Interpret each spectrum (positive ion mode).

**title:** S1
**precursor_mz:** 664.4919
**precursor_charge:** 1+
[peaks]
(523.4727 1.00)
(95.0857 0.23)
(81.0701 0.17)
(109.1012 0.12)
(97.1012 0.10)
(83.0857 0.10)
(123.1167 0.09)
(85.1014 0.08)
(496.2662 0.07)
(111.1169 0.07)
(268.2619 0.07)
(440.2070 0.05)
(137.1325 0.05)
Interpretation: Lipid: PE 30:0 (C35H70NO8P, [M+H]+). Elutes at 342 s.
Assigned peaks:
- 81.0701: C6H9+
- 83.0857: C6H11+
- 85.1014: C6H13+
- 95.0857: C7H11+
- 97.1012: C7H13+
- 109.1012: C8H13+
- 111.1169: C8H15+
- 123.1167: C9H15+
- 137.1325: C10H17+
- 523.4727: C33H63O4+ loss of C2H8NO4P

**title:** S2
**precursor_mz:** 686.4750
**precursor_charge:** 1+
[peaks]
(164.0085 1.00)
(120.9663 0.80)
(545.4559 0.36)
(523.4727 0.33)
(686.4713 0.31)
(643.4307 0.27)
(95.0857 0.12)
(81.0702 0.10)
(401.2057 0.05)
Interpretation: C35H70NNaO8P+; most likely C35H70NO8P as [M+Na]+. No structure assigned. Likely class: Glycerophospholipids. Elutes at 342 s.
Assigned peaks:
- 81.0702: C6H9+
- 95.0857: C7H11+
- 164.0085: C2H8NNaO4P+
- 401.2057: C18H35NaO6P+
- 545.4559: C33H62NaO4+ loss of C2H8NO4P
- 643.4307: C33H65NaO8P+ loss of C2H5N
- 686.4713: C35H70NNaO8P+ (precursor)

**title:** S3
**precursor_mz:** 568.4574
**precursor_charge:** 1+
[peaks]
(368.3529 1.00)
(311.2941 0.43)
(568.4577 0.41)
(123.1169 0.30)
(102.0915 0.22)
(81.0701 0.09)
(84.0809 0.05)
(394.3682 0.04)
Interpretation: Composition C33H62NO6+; not identified further. Elutes at 344 s.
Assigned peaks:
- 81.0701: C6H9+
- 84.0809: C5H10N+
- 102.0915: C5H12NO+
- 123.1169: C9H15+
- 311.2941: C20H39O2+
- 368.3529: C23H46NO2+
- 394.3682: C25H48NO2+ loss of C8H14O4
- 568.4577: C33H62NO6+ (precursor)

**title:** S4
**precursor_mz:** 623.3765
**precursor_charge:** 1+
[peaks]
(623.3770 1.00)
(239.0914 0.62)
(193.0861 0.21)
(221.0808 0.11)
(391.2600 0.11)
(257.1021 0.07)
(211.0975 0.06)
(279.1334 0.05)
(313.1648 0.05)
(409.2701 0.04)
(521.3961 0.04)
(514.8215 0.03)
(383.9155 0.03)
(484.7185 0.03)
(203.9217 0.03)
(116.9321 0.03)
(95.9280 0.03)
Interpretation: Unknown. Elutes at 345 s.

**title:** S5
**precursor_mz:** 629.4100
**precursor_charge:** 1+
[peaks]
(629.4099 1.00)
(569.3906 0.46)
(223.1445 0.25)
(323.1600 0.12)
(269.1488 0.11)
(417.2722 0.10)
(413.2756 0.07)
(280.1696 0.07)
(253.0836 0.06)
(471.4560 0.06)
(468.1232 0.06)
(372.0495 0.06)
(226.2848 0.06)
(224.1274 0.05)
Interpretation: No confident match or formula. Elutes at 346 s.

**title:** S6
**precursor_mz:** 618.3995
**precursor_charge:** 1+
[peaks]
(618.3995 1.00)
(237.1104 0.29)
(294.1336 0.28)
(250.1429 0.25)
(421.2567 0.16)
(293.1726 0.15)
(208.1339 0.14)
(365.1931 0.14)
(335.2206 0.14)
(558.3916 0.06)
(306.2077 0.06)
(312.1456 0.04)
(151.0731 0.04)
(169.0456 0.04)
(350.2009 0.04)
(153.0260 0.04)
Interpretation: Unassigned. Elutes at 346 s.

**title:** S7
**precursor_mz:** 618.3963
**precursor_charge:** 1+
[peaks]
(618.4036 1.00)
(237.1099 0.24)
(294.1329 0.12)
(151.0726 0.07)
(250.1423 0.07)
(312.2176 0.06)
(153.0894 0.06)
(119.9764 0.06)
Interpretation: Not annotated. Elutes at 347 s.

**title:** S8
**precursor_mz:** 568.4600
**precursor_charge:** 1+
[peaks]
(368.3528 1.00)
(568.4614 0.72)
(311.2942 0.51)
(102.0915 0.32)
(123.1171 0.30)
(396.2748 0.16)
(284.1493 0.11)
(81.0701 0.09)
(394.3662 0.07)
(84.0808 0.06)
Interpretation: C33H62NO6+; most likely C33H61NO6 as [M+H]+. No structure assigned. Elutes at 348 s.
Assigned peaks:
- 81.0701: C6H9+
- 84.0808: C5H10N+
- 102.0915: C5H12NO+
- 123.1171: C9H15+
- 284.1493: C14H22NO5+
- 311.2942: C20H39O2+
- 368.3528: C23H46NO2+
- 396.2748: C22H38NO5+ loss of C11H24O
- 568.4614: C33H62NO6+ (precursor)
Structure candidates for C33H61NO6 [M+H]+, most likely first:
- CCCCCCCCCCCCCCCCCC(=O)OCCN1C(C)(C)CC(OC(=O)CCC(=O)O)CC1(C)C (in silico) 22%
- other 78%

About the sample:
Species: Bacillus subtilis
Mass spectrometer: Q Exactive
Sample: medium: LB; material: whole cells
Study: Bacilus subtilis fungus interaction II
